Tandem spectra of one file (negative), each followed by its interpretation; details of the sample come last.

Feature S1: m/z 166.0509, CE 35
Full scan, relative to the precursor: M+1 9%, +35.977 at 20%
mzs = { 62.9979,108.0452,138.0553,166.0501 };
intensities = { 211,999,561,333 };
label = ["","C6H6NO- (loss of C2H2O2)","C7H8NO2- (loss of CO)","precursor"]
ID: C8H8NO3-; most likely C8H9NO3 as [M-H]-. No structure assigned. Estimated probability 0.93. RT 111 s.
Possible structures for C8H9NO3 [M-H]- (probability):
- Pyridoxal, Cc1ncc(CO)c(C=O)c1O, p=26%
- Isopyridoxal, Cc1ncc(C=O)c(CO)c1O, p=6%
- something else, p=68%

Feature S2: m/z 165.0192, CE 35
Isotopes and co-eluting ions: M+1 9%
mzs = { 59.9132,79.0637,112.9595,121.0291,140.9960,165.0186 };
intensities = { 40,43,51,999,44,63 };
label = ["","","","C7H5O2- (loss of CO2)","","precursor"]
ID: C8H5O4-; most likely C8H6O4 as [M-H]-. No structure assigned. Estimated probability 0.97. RT 115 s.

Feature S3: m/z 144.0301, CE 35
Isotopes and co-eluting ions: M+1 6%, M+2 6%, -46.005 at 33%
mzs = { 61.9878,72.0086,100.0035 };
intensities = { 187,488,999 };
label = ["","C2H2NO2- (loss of C3H4O2)","C3H2NO3- (loss of C2H4O)"]
ID: The ion is C5H6NO4-. Estimated probability 0.94. RT 155 s.

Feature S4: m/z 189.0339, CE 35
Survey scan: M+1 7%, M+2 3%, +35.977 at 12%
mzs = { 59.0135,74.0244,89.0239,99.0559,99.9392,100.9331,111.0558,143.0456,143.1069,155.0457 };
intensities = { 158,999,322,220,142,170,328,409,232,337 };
label = ["C2H3O2- (loss of C4H6N2OS)","C2H4NO2- (loss of C4H5NOS)","C3H5O3- (loss of C3H4N2S)","C4H7N2O- (loss of C2H2O2S)","","","C5H7N2O- (loss of CH2O2S)","C5H7N2O3- (loss of CH2S)","","C6H7N2O3- (loss of H2S)"]
ID: The ion is C6H9N2O3S-. Estimated probability 1.00. RT 165 s.

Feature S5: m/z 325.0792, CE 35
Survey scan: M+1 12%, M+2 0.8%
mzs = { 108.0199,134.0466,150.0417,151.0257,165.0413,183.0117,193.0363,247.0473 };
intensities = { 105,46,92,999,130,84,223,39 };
label = ["C4H2N3O-","","","C5H3N4O2- (loss of C7H10O5)","C6H5N4O2- (loss of C6H8O5)","","C7H5N4O3- (loss of C5H8O4)",""]
ID: C12H13N4O7-; most likely C12H14N4O7 as [M-H]-. No structure assigned. Estimated probability 0.86. RT 167 s.
Possible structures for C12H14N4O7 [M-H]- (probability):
- CC(=O)OCC1OC(n2cnc3c(=O)[nH]c(=O)[nH]c32)C(O)C1O, p=29%
- something else, p=71%

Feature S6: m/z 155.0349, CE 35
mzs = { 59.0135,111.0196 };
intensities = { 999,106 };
label = ["C2H3O2- (loss of C5H4O2)",""]
ID: The ion is C7H7O4-. Estimated probability 0.99. RT 178 s.

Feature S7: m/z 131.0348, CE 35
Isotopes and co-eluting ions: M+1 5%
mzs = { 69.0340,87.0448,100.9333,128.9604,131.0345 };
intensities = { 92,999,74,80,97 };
label = ["C4H5O- (loss of CH2O3)","C4H7O2- (loss of CO2)","","","precursor"]
ID: C5H7O4-; most likely C5H8O4 as [M-H]-. No structure assigned. Estimated probability 0.98. RT 181 s.
Possible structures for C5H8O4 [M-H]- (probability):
- Glutaric acid, O=C(O)CCCC(=O)O, p=26%
- 2-hydroxy-2-methyl-3-oxobutanoic acid, CC(=O)C(C)(O)C(=O)O, p=12%
- Methylsuccinic acid, CC(CC(=O)O)C(=O)O, p=8%
- something else, p=54%

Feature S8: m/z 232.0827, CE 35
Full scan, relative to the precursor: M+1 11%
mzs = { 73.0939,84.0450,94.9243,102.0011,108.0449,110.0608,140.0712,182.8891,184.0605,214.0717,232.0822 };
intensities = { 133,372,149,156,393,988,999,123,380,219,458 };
label = ["","C4H6NO- (loss of C5H8O5)","","","C6H6NO- (loss of C3H8O5)","C6H8NO- (loss of C3H6O5)","C7H10NO2- (loss of C2H4O4)","","C8H10NO4- (loss of CH4O2)","C9H12NO5- (loss of H2O)","precursor"]
ID: C9H14NO6-; most likely C9H15NO6 as [M-H]-. No structure assigned. Estimated probability 0.90. RT 190 s.

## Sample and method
Organism: Vibrio cholerae
Mass spectrometer: Thermo Fusion Orbitrap
Material: bacterial cells
Method: hilic neg
Strain: N16961 background
Sample: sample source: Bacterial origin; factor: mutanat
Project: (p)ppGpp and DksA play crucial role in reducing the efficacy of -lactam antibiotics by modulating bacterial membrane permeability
